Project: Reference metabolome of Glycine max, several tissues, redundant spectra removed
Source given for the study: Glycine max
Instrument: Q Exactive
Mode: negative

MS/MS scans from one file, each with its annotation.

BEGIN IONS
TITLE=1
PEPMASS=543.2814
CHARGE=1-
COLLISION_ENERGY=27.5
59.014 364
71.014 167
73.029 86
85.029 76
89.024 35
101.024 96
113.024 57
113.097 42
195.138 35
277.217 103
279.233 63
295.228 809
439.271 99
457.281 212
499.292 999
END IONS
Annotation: Likely formula C27H44O11 ([M-H]-, ion C27H43O11-).
Peaks: 499.292 C26H43O9- (loss of CO2); 457.281 C24H41O8- (loss of C3H2O3); 439.271 C24H39O7-; 295.228 C18H31O3-; 279.233 C18H31O2-; 277.217 C18H29O2-; 113.097 C7H13O-; 113.024 C5H5O3-; 101.024 C4H5O3-; 85.029 C4H5O2-; 73.029 C3H5O2-; 71.014 C3H3O2-; 59.014 C2H3O2-

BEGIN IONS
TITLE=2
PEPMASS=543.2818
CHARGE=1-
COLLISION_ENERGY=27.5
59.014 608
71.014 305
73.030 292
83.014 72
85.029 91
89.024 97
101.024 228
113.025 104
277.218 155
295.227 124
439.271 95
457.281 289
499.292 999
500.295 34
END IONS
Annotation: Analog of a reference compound (C=C1C(OC2OC(CO)C(O)C(O)C2O)CC2C(C)(C)C(O)CCC2(C)C1CCC(C)=CCOC(=O)CC(=O)O); mass difference -26.0157, -C2H2. Formula C27H44O11, [M-H]-. The formula is firmer than the structure.
Peaks: 499.292 C26H43O9- (loss of CO2); 457.281 C24H41O8- (loss of C3H2O3); 113.025 C5H5O3-; 101.024 C4H5O3-; 89.024 C3H5O3-; 85.029 C4H5O2-; 83.014 C4H3O2-; 73.030 C3H5O2-; 71.014 C3H3O2-; 59.014 C2H3O2-

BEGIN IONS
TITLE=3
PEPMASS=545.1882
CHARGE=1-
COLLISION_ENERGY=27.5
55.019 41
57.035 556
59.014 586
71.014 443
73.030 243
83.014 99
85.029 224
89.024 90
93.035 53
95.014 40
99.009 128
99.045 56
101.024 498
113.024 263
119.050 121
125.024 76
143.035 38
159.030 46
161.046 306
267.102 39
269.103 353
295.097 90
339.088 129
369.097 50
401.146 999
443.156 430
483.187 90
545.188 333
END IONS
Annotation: The ion is C24H33O14-.
Peaks: 545.188 C24H33O14- (precursor); 483.187 C23H31O11- (loss of CH2O3); 443.156 C20H27O11-; 401.146 C18H25O10-; 295.097 C18H15O4-; 269.103 C13H17O6-; 161.046 C6H9O5-; 159.030 C6H7O5-; 125.024 C6H5O3-; 119.050 C8H7O-; 113.024 C5H5O3-; 101.024 C4H5O3-; 99.045 C5H7O2-; 99.009 C4H3O3-; 95.014 C5H3O2-; 93.035 C6H5O-; 89.024 C3H5O3-; 85.029 C4H5O2-; 83.014 C4H3O2-; 73.030 C3H5O2-; 71.014 C3H3O2-; 59.014 C2H3O2-; 57.035 C3H5O-; 55.019 C3H3O-

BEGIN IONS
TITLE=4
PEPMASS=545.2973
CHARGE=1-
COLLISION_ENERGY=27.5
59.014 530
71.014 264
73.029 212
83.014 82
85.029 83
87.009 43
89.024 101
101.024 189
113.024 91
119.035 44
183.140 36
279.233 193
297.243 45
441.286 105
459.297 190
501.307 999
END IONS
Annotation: Likely formula C27H46O11 ([M-H]-, ion C27H45O11-).
Peaks: 501.307 C26H45O9- (loss of CO2); 459.297 C24H43O8- (loss of C3H2O3); 441.286 C24H41O7-; 297.243 C18H33O3-; 279.233 C18H31O2-; 119.035 C4H7O4-; 113.024 C5H5O3-; 101.024 C4H5O3-; 89.024 C3H5O3-; 87.009 C3H3O3-; 85.029 C4H5O2-; 83.014 C4H3O2-; 73.029 C3H5O2-; 71.014 C3H3O2-; 59.014 C2H3O2-

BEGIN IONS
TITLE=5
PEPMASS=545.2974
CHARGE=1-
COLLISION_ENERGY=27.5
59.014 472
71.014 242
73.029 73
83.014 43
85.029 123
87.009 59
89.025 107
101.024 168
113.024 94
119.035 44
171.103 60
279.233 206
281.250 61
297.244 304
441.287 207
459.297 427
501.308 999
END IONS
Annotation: Likely formula C27H46O11 ([M-H]-, ion C27H45O11-).
Peaks: 501.308 C26H45O9- (loss of CO2); 459.297 C24H43O8- (loss of C3H2O3); 297.244 C18H33O3-; 279.233 C18H31O2-; 171.103 C9H15O3-; 119.035 C4H7O4-; 113.024 C5H5O3-; 101.024 C4H5O3-; 89.025 C3H5O3-; 87.009 C3H3O3-; 85.029 C4H5O2-; 83.014 C4H3O2-; 73.029 C3H5O2-; 71.014 C3H3O2-; 59.014 C2H3O2-

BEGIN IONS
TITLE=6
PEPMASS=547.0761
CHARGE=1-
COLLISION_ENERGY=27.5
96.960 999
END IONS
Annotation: Formula C21H24O15S ([M-H]-), rings plus double bonds: 10. No structure assigned.
Peaks: 96.960 HO4S-

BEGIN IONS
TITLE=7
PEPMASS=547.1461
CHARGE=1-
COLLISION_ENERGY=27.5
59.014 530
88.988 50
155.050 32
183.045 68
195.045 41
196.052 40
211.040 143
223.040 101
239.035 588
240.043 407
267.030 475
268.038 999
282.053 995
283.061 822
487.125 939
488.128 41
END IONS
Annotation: The ion is C26H27O13-. Likely class: Isoflavonoids.
Peaks: 487.125 C24H23O11- (loss of C2H4O2); 283.061 C16H11O5-; 282.053 C16H10O5-•; 268.038 C15H8O5-•; 240.043 C14H8O4-•; 211.040 C13H7O3-; 195.045 C13H7O2-; 183.045 C12H7O2-; 88.988 C2HO4-; 59.014 C2H3O2-

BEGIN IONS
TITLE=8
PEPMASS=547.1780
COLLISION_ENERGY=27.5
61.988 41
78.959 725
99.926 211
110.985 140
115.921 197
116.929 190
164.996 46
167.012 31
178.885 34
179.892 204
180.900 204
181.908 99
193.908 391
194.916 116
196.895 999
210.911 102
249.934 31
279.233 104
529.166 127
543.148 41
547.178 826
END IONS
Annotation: Not annotated.

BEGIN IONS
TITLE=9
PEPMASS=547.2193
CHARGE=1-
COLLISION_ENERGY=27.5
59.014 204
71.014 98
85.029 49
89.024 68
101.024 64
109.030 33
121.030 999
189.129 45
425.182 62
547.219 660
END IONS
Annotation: Likely formula C28H36O11 ([M-H]-, ion C28H35O11-). Likely class: Prenol lipids.
Peaks: 547.219 C28H35O11- (precursor); 425.182 C21H29O9-; 189.129 C13H17O-; 121.030 C7H5O2-; 101.024 C4H5O3-; 89.024 C3H5O3-; 85.029 C4H5O2-; 71.014 C3H3O2-; 59.014 C2H3O2-

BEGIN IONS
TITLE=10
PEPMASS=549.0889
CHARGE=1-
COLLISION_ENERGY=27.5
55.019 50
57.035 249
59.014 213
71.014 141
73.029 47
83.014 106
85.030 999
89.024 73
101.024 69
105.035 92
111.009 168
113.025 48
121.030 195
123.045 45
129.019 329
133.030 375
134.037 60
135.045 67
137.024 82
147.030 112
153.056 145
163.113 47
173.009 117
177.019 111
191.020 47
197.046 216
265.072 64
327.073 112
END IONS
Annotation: Likely formula C24H22O15 ([M-H]-, ion C24H21O15-).
Peaks: 327.073 C14H15O9-; 265.072 C13H13O6-; 197.046 C9H9O5-; 191.020 C6H7O7-; 177.019 C9H5O4-; 173.009 C6H5O6-; 153.056 C8H9O3-; 147.030 C5H7O5-; 137.024 C7H5O3-; 135.045 C8H7O2-; 133.030 C8H5O2-; 129.019 C5H5O4-; 123.045 C7H7O2-; 121.030 C7H5O2-; 113.025 C5H5O3-; 111.009 C5H3O3-; 105.035 C7H5O-; 101.024 C4H5O3-; 89.024 C3H5O3-; 85.030 C4H5O2-; 83.014 C4H3O2-; 73.029 C3H5O2-; 71.014 C3H3O2-; 59.014 C2H3O2-; 57.035 C3H5O-; 55.019 C3H3O-

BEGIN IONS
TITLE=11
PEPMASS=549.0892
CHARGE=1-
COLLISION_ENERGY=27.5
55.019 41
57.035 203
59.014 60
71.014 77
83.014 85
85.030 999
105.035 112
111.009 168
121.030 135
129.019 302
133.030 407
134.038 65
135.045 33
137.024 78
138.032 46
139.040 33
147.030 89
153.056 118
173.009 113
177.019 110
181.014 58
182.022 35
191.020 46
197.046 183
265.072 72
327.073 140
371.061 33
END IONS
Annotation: Likely formula C24H22O15 ([M-H]-, ion C24H21O15-).
Peaks: 327.073 C14H15O9-; 265.072 C13H13O6-; 197.046 C9H9O5-; 191.020 C6H7O7-; 181.014 C8H5O5-; 177.019 C9H5O4-; 173.009 C6H5O6-; 153.056 C8H9O3-; 147.030 C5H7O5-; 137.024 C7H5O3-; 133.030 C8H5O2-; 129.019 C5H5O4-; 121.030 C7H5O2-; 111.009 C5H3O3-; 105.035 C7H5O-; 85.030 C4H5O2-; 83.014 C4H3O2-; 71.014 C3H3O2-; 59.014 C2H3O2-; 57.035 C3H5O-; 55.019 C3H3O-

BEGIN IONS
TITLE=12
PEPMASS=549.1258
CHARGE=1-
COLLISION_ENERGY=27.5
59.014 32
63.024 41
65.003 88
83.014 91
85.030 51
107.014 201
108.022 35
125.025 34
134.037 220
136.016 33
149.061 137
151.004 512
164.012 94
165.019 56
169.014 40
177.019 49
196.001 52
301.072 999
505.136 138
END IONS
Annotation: Likely formula C25H26O14 ([M-H]-, ion C25H25O14-).
Peaks: 505.136 C24H25O12- (loss of CO2); 301.072 C16H13O6-; 177.019 C9H5O4-; 169.014 C7H5O5-; 165.019 C8H5O4-; 149.061 C9H9O2-; 134.037 C8H6O2-•; 85.030 C4H5O2-; 83.014 C4H3O2-; 65.003 C4HO-; 63.024 C5H3-
